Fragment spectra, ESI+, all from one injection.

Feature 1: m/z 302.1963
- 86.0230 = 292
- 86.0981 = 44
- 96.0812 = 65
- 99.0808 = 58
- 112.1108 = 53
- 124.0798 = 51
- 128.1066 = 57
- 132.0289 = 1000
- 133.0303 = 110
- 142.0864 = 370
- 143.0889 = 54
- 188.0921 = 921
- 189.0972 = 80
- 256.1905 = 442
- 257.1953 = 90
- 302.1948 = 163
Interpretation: C15H28NO5+; most likely C15H27NO5 as [M+H]+. No structure assigned. Likely class: Carboxylic acids and derivatives. Confidence 0.96. Retention time: 177 s.
Peak assignments: 302.1948 = C15H28NO5+ (precursor); 256.1905 = C14H26NO3+ (loss of CH2O2); 188.0921 = C8H14NO4+ (loss of C7H14O); 142.0864 = C7H12NO2+ (loss of C8H16O3); 132.0289 = C4H6NO4+ (loss of C11H22O); 128.1066 = C7H14NO+ (loss of C8H14O4); 112.1108 = C7H14N+ (loss of C8H14O5); 99.0808 = C6H11O+; 96.0812 = C6H10N+; 86.0230 = C3H4NO2+

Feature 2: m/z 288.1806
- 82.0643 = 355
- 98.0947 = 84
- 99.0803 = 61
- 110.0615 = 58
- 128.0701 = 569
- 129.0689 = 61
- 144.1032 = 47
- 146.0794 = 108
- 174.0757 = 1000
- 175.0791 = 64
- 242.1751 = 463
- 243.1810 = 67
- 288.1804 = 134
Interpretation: C14H26NO5+; most likely C14H25NO5 as [M+H]+. No structure assigned. Likely class: Carboxylic acids and derivatives. Confidence 0.98. Retention time: 178 s.
Peak assignments: 288.1804 = C14H26NO5+ (precursor); 242.1751 = C13H24NO3+ (loss of CH2O2); 174.0757 = C7H12NO4+ (loss of C7H14O); 129.0689 = C10H9+ (loss of C4H17NO5); 128.0701 = C6H10NO2+ (loss of C8H16O3); 99.0803 = C6H11O+ (loss of C8H15NO4); 82.0643 = C5H8N+

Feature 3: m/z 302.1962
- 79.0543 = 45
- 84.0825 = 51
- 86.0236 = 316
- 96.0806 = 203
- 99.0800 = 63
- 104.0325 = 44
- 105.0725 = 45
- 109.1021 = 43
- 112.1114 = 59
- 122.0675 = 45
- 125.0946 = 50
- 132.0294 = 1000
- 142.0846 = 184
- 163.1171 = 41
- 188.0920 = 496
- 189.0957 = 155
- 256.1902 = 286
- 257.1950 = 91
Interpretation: C15H28NO5+; most likely C15H27NO5 as [M+H]+. No structure assigned. Likely class: Carboxylic acids and derivatives. Confidence 0.94. Retention time: 178 s.
Peak assignments: 256.1902 = C14H26NO3+ (loss of CH2O2); 188.0920 = C8H14NO4+ (loss of C7H14O); 132.0294 = C4H6NO4+ (loss of C11H22O); 125.0946 = C8H13O+ (loss of C7H15NO4); 112.1114 = C7H14N+ (loss of C8H14O5); 99.0800 = C6H11O+; 96.0806 = C6H10N+; 86.0236 = C3H4NO2+; 79.0543 = C6H7+

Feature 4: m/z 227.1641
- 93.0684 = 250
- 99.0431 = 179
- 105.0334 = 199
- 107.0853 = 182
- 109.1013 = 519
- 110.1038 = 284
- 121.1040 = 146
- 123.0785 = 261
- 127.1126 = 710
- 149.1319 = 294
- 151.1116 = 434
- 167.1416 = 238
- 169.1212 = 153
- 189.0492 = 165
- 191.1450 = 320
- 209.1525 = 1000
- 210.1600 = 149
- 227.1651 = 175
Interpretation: C13H23O3+; most likely C13H22O3 as [M+H]+. No structure assigned. Confidence 0.91. Retention time: 179 s.
Peak assignments: 227.1651 = C13H23O3+ (precursor); 209.1525 = C13H21O2+ (loss of H2O); 169.1212 = C10H17O2+ (loss of C3H6O); 167.1416 = C11H19O+ (loss of C2H4O2); 151.1116 = C10H15O+ (loss of C3H8O2); 149.1319 = C11H17+ (loss of C2H6O3); 109.1013 = C8H13+ (loss of C5H10O3); 107.0853 = C8H11+ (loss of C5H12O3); 105.0334 = C7H5O+ (loss of C6H18O2); 99.0431 = C5H7O2+ (loss of C8H16O)

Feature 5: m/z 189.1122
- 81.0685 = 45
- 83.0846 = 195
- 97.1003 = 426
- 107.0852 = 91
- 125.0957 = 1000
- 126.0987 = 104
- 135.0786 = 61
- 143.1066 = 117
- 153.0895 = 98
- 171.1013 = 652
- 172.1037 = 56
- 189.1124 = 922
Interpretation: [M+H]+, C9H16O4, O=C(O)CCCCCCCC(=O)O, Azelaic acid [level 2] In shorthand, FA 9:1;O2. Compound class: Fatty Acyls. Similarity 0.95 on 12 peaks. Retention time: 181 s.
Peak assignments: 189.1124 = C9H17O4+ (precursor); 171.1013 = C9H15O3+ (loss of H2O); 153.0895 = C9H13O2+ (loss of 2 H2O); 143.1066 = C8H15O2+ (loss of CH2O2); 125.0957 = C8H13O+ (loss of CH2O2 + H2O); 107.0852 = C8H11+ (loss of CH6O4); 97.1003 = C7H13+ (loss of C2H4O4); 83.0846 = C6H11+ (loss of C3H6O4)

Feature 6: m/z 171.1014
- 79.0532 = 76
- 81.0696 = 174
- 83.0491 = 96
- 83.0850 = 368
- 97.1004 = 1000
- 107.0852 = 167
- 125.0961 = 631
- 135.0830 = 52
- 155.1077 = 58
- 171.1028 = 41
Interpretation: Ion formula C9H15O3+; adduct and structure open. Confidence 1.00. Retention time: 181 s.
Peak assignments: 171.1028 = C9H15O3+ (precursor); 125.0961 = C8H13O+ (loss of CH2O2); 107.0852 = C8H11+ (loss of CH2O2 + H2O); 97.1004 = C7H13+ (loss of C2H2O3); 83.0850 = C6H11+ (loss of C3H4O3); 83.0491 = C5H7O+ (loss of C4H8O2); 81.0696 = C6H9+ (loss of C3H6O3); 79.0532 = C6H7+ (loss of C3H8O3)

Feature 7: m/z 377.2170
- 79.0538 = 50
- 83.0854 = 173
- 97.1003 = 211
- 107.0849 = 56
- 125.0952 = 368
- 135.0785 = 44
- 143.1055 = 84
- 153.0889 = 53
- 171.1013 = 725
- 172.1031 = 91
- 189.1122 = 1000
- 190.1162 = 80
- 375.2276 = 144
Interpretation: Ion formula C18H33O8+; adduct and structure open. Likely class: Fatty Acyls. Confidence 1.00. Retention time: 181 s.
Peak assignments: 189.1122 = C9H17O4+ (loss of C9H16O4); 171.1013 = C9H15O3+; 143.1055 = C8H15O2+; 125.0952 = C8H13O+; 107.0849 = C8H11+; 97.1003 = C7H13+; 83.0854 = C6H11+; 79.0538 = C6H7+

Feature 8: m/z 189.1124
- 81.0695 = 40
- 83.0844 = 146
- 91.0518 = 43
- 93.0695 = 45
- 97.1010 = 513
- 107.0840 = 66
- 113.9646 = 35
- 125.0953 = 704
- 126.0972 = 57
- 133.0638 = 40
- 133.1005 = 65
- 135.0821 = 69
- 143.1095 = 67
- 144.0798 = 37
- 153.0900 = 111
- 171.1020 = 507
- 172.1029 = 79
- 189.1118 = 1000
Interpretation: Level 3: C9H16O4 | [M+H]+ | Azelaic acid or isomer | C(CCCCC(=O)O)CCC(=O)O. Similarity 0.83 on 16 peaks. Retention time: 182 s.
Peak assignments: 189.1118 = C9H17O4+ (precursor); 171.1020 = C9H15O3+ (loss of H2O); 153.0900 = C9H13O2+ (loss of 2 H2O); 125.0953 = C8H13O+ (loss of CH2O2 + H2O); 97.1010 = C7H13+ (loss of C2H4O4); 93.0695 = C7H9+ (loss of C2H8O4); 83.0844 = C6H11+ (loss of C3H6O4)

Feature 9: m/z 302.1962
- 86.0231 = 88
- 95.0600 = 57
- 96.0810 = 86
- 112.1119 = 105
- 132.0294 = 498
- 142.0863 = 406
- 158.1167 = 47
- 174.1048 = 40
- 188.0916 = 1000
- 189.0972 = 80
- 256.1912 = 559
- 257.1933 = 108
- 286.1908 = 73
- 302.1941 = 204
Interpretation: C15H28NO5+; most likely C15H27NO5 as [M+H]+. No structure assigned. Confidence 0.96. Retention time: 184 s.
Peak assignments: 302.1941 = C15H28NO5+ (precursor); 256.1912 = C14H26NO3+ (loss of CH2O2); 188.0916 = C8H14NO4+ (loss of C7H14O); 158.1167 = C8H16NO2+ (loss of C7H12O3); 142.0863 = C7H12NO2+ (loss of C8H16O3); 132.0294 = C4H6NO4+ (loss of C11H22O); 112.1119 = C7H14N+ (loss of C8H14O5); 96.0810 = C6H10N+; 86.0231 = C3H4NO2+

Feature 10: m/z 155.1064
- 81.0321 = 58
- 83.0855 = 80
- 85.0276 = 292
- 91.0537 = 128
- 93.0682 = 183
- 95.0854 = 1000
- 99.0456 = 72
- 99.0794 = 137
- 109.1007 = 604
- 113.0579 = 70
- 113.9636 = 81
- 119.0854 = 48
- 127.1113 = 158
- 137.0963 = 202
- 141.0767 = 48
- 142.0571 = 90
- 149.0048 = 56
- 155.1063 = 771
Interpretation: Ion formula C9H15O2+; adduct and structure open. Confidence 1.00. Retention time: 202 s.
Peak assignments: 155.1063 = C9H15O2+ (precursor); 137.0963 = C9H13O+ (loss of H2O); 127.1113 = C8H15O+ (loss of CO); 119.0854 = C9H11+ (loss of 2 H2O); 109.1007 = C8H13+ (loss of CH2O2); 99.0794 = C6H11O+ (loss of C3H4O); 95.0854 = C7H11+ (loss of C2H4O2); 91.0537 = C7H7+ (loss of C2H8O2); 85.0276 = C4H5O2+ (loss of C5H10); 83.0855 = C6H11+ (loss of C3H4O2); 81.0321 = C5H5O+ (loss of C4H10O)

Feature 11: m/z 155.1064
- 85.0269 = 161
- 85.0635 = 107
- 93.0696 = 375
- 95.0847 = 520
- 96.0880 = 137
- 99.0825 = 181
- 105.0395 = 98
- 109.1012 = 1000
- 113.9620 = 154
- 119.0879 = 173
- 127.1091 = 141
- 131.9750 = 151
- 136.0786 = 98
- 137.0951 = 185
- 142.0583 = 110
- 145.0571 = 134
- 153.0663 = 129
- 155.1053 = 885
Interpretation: Ion formula C9H15O2+; adduct and structure open. Confidence 1.00. Retention time: 203 s.
Peak assignments: 155.1053 = C9H15O2+ (precursor); 137.0951 = C9H13O+ (loss of H2O); 109.1012 = C8H13+ (loss of CH2O2); 95.0847 = C7H11+ (loss of C2H4O2); 93.0696 = C7H9+ (loss of C2H6O2); 85.0635 = C5H9O+ (loss of C4H6O)
Structure candidates for C9H14O2 [M+H]+, most likely first: Octahydrocoumarin, trans-(-)-, O=C1CCC2CCCCC2O1: 0.10; (2-Hydroxymethyl-cyclohexyl)-acetic acid lactone, O=C1CC2CCCCC2CO1: 0.05; 3a-methyl-3,4,5,6,7,7a-hexahydro-1-benzofuran-2-one, CC12CCCCC1OC(=O)C2: 0.03; none of these: 0.82

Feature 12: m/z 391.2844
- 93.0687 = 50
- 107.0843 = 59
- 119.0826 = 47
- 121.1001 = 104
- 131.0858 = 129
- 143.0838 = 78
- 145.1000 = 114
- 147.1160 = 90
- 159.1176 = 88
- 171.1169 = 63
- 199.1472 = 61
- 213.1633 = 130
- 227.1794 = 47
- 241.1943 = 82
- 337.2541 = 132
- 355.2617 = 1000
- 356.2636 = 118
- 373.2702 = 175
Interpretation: Ion formula C24H39O4+; adduct and structure open. Likely class: Steroids and steroid derivatives. Confidence 1.00. Retention time: 205 s.
Peak assignments: 373.2702 = C24H37O3+ (loss of H2O); 355.2617 = C24H35O2+ (loss of 2 H2O); 241.1943 = C18H25+ (loss of C6H14O4); 227.1794 = C17H23+ (loss of C7H16O4); 213.1633 = C16H21+ (loss of C8H18O4); 199.1472 = C15H19+ (loss of C9H20O4); 171.1169 = C13H15+; 147.1160 = C11H15+; 145.1000 = C11H13+; 131.0858 = C10H11+; 121.1001 = C9H13+; 107.0843 = C8H11+; 93.0687 = C7H9+

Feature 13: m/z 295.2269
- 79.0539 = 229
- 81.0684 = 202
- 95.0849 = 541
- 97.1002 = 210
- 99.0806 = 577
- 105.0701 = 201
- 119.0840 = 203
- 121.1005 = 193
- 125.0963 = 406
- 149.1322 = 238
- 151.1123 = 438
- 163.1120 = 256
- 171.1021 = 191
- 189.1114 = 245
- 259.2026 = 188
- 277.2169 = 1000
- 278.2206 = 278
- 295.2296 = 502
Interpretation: C18H30O3, [M+H]+: FA 18:3;O or an isomer (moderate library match). The places of the oxygens and of any double bond are not determined. (fatty acid). Retention time: 210 s.
Peak assignments: 277.2169 = C18H29O2+ (loss of H2O); 163.1120 = C11H15O+ (loss of C7H16O2); 149.1322 = C11H17+ (loss of C7H14O3); 125.0963 = C8H13O+ (loss of C10H18O2); 121.1005 = C9H13+ (loss of C9H18O3); 105.0701 = C8H9+ (loss of C10H22O3); 99.0806 = C6H11O+ (loss of C12H20O2); 97.1002 = C7H13+ (loss of C11H18O3); 95.0849 = C7H11+; 79.0539 = C6H7+

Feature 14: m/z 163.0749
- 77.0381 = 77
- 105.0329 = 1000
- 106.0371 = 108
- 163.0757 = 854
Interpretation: Ion formula C10H11O2+; adduct and structure open. Confidence 1.00. Retention time: 211 s.
Peak assignments: 163.0757 = C10H11O2+ (precursor); 105.0329 = C7H5O+ (loss of C3H6O); 77.0381 = C6H5+ (loss of C4H6O2)
Structure candidates, most likely first: Allyl benzoate, C=CCOC(=O)c1ccccc1 as [M+H]+: 0.38; Benzoylacetone, CC(=O)CC(=O)c1ccccc1 as [M+H]+: 0.11; 3-hydroxypropyl benzoate, O=C(OCCCO)c1ccccc1 as [M+H-H2O]+: 0.06; none of these: 0.45

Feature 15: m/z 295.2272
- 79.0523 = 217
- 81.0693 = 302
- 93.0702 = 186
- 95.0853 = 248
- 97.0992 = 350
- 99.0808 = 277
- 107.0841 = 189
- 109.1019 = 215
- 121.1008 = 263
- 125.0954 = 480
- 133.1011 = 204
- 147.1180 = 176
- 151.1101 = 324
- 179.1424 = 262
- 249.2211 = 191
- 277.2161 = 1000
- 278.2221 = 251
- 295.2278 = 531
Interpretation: Ion formula C18H31O3+; adduct and structure open. Confidence 1.00. Retention time: 213 s.
Peak assignments: 295.2278 = C18H31O3+ (precursor); 277.2161 = C18H29O2+ (loss of H2O); 249.2211 = C17H29O+ (loss of CH2O2); 179.1424 = C12H19O+ (loss of C6H12O2); 133.1011 = C10H13+ (loss of C8H18O3); 125.0954 = C8H13O+ (loss of C10H18O2); 121.1008 = C9H13+ (loss of C9H18O3); 107.0841 = C8H11+ (loss of C10H20O3); 99.0808 = C6H11O+ (loss of C12H20O2); 95.0853 = C7H11+; 93.0702 = C7H9+; 81.0693 = C6H9+

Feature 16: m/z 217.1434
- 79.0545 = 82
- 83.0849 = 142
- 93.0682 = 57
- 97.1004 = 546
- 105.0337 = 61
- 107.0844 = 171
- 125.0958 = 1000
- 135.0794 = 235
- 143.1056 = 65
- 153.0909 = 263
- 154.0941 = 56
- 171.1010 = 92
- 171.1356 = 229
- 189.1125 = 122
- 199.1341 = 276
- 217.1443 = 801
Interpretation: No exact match. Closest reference: Azelaic acid, O=C(O)CCCCCCCC(=O)O ([M+H]+ 189.1121), shifted by +28.0313 (+C2H4). Ion C11H21O4+, neutral C11H20O4. The scaffold is a hypothesis. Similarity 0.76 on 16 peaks. Retention time: 221 s.
Peak assignments: 217.1443 = C11H21O4+ (precursor); 189.1125 = C9H17O4+ (loss of C2H4); 171.1010 = C9H15O3+ (loss of C2H6O); 153.0909 = C9H13O2+ (loss of C2H8O2); 143.1056 = C8H15O2+ (loss of C3H6O2); 135.0794 = C9H11O+ (loss of C2H10O3); 125.0958 = C8H13O+ (loss of C3H8O3); 107.0844 = C8H11+ (loss of C3H10O4); 97.1004 = C7H13+ (loss of C4H8O4); 83.0849 = C6H11+ (loss of C5H10O4); 79.0545 = C6H7+ (loss of C5H14O4)

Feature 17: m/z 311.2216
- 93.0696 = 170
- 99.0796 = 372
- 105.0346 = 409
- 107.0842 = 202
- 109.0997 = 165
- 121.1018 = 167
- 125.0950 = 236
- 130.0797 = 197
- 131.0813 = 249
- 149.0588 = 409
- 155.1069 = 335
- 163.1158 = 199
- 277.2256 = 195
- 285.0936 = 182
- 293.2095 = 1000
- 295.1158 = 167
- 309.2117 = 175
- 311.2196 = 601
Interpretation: Ion formula C18H31O4+; adduct and structure open. Confidence 0.99. Retention time: 223 s.
Peak assignments: 311.2196 = C18H31O4+ (precursor); 293.2095 = C18H29O3+ (loss of H2O); 155.1069 = C9H15O2+ (loss of C9H16O2); 149.0588 = C9H9O2+ (loss of C9H22O2); 125.0950 = C8H13O+ (loss of C10H18O3); 121.1018 = C9H13+ (loss of C9H18O4); 109.0997 = C8H13+; 107.0842 = C8H11+; 99.0796 = C6H11O+; 93.0696 = C7H9+

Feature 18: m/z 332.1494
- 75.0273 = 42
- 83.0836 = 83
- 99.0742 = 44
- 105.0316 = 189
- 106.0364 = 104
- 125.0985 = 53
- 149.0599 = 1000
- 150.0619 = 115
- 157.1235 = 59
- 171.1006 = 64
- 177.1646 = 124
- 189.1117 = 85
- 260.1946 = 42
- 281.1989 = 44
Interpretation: Ion formula C18H22NO5+; adduct and structure open. Confidence 0.98. Retention time: 241 s.
Peak assignments: 189.1117 = C9H17O4+ (loss of C9H5NO); 171.1006 = C9H15O3+ (loss of C9H7NO2); 149.0599 = C9H9O2+ (loss of C9H13NO3)

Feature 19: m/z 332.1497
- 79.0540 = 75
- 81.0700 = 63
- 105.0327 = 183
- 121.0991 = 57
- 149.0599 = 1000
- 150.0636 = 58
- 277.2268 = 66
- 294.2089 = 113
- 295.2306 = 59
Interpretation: Ion formula C18H22NO5+; adduct and structure open. Confidence 0.98. Retention time: 249 s.
Peak assignments: 149.0599 = C9H9O2+ (loss of C9H13NO3); 105.0327 = C7H5O+; 81.0700 = C6H9+; 79.0540 = C6H7+

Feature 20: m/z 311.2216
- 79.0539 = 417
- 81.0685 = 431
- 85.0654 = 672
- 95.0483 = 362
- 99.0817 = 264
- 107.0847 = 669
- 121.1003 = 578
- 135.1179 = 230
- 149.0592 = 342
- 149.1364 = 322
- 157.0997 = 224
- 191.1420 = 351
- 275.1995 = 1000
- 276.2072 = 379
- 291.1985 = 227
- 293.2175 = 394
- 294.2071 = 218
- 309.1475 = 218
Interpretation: Ion formula C18H31O4+; adduct and structure open. Confidence 0.98. Retention time: 249 s.
Peak assignments: 276.2072 = C18H28O2+•; 275.1995 = C18H27O2+ (loss of 2 H2O); 191.1420 = C13H19O+ (loss of C5H12O3); 157.0997 = C12H13+ (loss of C6H18O4); 149.0592 = C9H9O2+ (loss of C9H22O2); 121.1003 = C9H13+ (loss of C9H18O4); 107.0847 = C8H11+; 95.0483 = C6H7O+; 85.0654 = C5H9O+; 81.0685 = C6H9+; 79.0539 = C6H7+

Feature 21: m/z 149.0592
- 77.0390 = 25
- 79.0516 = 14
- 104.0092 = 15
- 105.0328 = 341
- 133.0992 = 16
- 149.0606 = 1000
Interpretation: Ion formula C9H9O2+; adduct and structure open. Confidence 1.00. Retention time: 253 s.
Peak assignments: 149.0606 = C9H9O2+ (precursor); 105.0328 = C7H5O+ (loss of C2H4O); 77.0390 = C6H5+ (loss of C3H4O2)
Structure candidates, most likely first: Cinnamic acid, O=C(O)C=Cc1ccccc1 as [M+H]+: 0.06; Vinyl benzoate, C=COC(=O)c1ccccc1 as [M+H]+: 0.06; 2-Hydroxyethyl benzoate, O=C(OCCO)c1ccccc1 as [M+H-H2O]+: 0.05; 2-phenyl-1,3-dioxolan-2-ol, OC1(c2ccccc2)OCCO1 as [M+H-H2O]+: 0.03; none of these: 0.80

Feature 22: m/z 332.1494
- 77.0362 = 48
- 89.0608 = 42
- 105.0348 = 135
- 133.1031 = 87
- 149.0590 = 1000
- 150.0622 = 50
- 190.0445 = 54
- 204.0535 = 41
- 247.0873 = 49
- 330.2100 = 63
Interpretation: Ion formula C18H22NO5+; adduct and structure open. Confidence 0.96. Retention time: 256 s.
Peak assignments: 149.0590 = C9H9O2+ (loss of C9H13NO3)

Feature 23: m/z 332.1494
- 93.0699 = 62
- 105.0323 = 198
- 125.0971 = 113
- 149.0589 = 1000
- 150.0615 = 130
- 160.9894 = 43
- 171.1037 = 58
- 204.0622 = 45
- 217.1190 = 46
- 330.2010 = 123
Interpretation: Ion formula C18H22NO5+; adduct and structure open. Confidence 0.97. Retention time: 259 s.
Peak assignments: 149.0589 = C9H9O2+ (loss of C9H13NO3); 105.0323 = C7H5O+; 93.0699 = C7H9+

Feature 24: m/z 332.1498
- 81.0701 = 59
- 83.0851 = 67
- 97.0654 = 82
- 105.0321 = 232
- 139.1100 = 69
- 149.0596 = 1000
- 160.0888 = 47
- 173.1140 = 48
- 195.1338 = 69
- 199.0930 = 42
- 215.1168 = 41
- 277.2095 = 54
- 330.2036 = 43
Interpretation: Ion formula C18H22NO5+; adduct and structure open. Confidence 0.98. Retention time: 263 s.
Peak assignments: 149.0596 = C9H9O2+ (loss of C9H13NO3); 105.0321 = C7H5O+; 97.0654 = C6H9O+; 83.0851 = C6H11+; 81.0701 = C6H9+

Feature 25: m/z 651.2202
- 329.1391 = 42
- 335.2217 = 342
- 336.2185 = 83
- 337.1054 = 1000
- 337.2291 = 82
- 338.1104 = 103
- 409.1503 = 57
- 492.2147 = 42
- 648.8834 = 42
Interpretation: Ion formula C36H36NaO10+; adduct and structure open. Confidence 0.98. Retention time: 266 s.
Peak assignments: 409.1503 = C20H25O9+; 329.1391 = C19H21O5+

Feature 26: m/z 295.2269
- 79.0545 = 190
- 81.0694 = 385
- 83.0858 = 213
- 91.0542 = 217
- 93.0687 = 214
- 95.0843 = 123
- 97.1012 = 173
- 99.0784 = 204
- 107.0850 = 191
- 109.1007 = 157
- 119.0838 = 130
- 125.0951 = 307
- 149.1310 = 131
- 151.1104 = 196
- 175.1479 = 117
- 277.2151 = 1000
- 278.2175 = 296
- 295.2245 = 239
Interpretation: Ion formula C18H31O3+; adduct and structure open. Confidence 1.00. Retention time: 273 s.
Peak assignments: 295.2245 = C18H31O3+ (precursor); 277.2151 = C18H29O2+ (loss of H2O); 175.1479 = C13H19+ (loss of C5H12O3); 151.1104 = C10H15O+ (loss of C8H16O2); 149.1310 = C11H17+ (loss of C7H14O3); 125.0951 = C8H13O+ (loss of C10H18O2); 109.1007 = C8H13+ (loss of C10H18O3); 107.0850 = C8H11+ (loss of C10H20O3); 97.1012 = C7H13+ (loss of C11H18O3); 95.0843 = C7H11+; 93.0687 = C7H9+; 91.0542 = C7H7+; 83.0858 = C6H11+; 81.0694 = C6H9+; 79.0545 = C6H7+

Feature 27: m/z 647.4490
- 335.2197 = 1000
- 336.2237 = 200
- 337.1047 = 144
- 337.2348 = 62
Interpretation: Ion formula C36H64NaO8+; adduct and structure open. Confidence 0.98. Retention time: 274 s.

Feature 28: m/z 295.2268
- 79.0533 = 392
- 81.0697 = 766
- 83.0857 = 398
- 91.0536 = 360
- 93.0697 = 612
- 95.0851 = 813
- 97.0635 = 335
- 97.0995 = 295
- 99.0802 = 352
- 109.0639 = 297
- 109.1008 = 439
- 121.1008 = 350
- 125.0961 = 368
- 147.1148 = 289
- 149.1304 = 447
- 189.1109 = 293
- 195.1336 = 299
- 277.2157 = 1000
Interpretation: Ion formula C18H31O3+; adduct and structure open. Confidence 1.00. Retention time: 274 s.
Peak assignments: 277.2157 = C18H29O2+ (loss of H2O); 125.0961 = C8H13O+ (loss of C10H18O2); 121.1008 = C9H13+ (loss of C9H18O3); 109.1008 = C8H13+ (loss of C10H18O3); 109.0639 = C7H9O+ (loss of C11H22O2); 99.0802 = C6H11O+ (loss of C12H20O2); 97.0635 = C6H9O+ (loss of C12H22O2); 95.0851 = C7H11+; 93.0697 = C7H9+; 91.0536 = C7H7+; 83.0857 = C6H11+; 81.0697 = C6H9+; 79.0533 = C6H7+

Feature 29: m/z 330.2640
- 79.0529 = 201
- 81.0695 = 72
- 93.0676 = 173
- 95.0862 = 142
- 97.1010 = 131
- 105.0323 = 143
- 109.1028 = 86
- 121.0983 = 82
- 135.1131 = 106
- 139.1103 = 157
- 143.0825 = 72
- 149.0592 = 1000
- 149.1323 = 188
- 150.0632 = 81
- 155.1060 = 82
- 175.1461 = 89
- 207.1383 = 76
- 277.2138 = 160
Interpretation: Ion formula C18H36NO4+; adduct and structure open. Confidence 0.94. Retention time: 275 s.
Peak assignments: 277.2138 = C18H29O2+ (loss of 2 H2O + NH3); 155.1060 = C9H15O2+ (loss of C9H21NO2); 149.1323 = C11H17+ (loss of C7H19NO4); 149.0592 = C9H9O2+ (loss of C9H27NO2); 139.1103 = C9H15O+ (loss of C9H21NO3); 105.0323 = C7H5O+; 97.1010 = C7H13+; 95.0862 = C7H11+; 81.0695 = C6H9+; 79.0529 = C6H7+

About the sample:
Source: Homo sapiens
Acquired on: maXis
Preparation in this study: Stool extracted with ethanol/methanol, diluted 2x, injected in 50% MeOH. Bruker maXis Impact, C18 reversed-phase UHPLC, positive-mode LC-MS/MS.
This injection: material: stool; clinical group: born by C-section; extract: 90% EtOH; treatment: antibiotic use within <6 months
Data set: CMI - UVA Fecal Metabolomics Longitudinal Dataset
Keywords: CMI, GNPS, Fecal, Metabolomics
Accession: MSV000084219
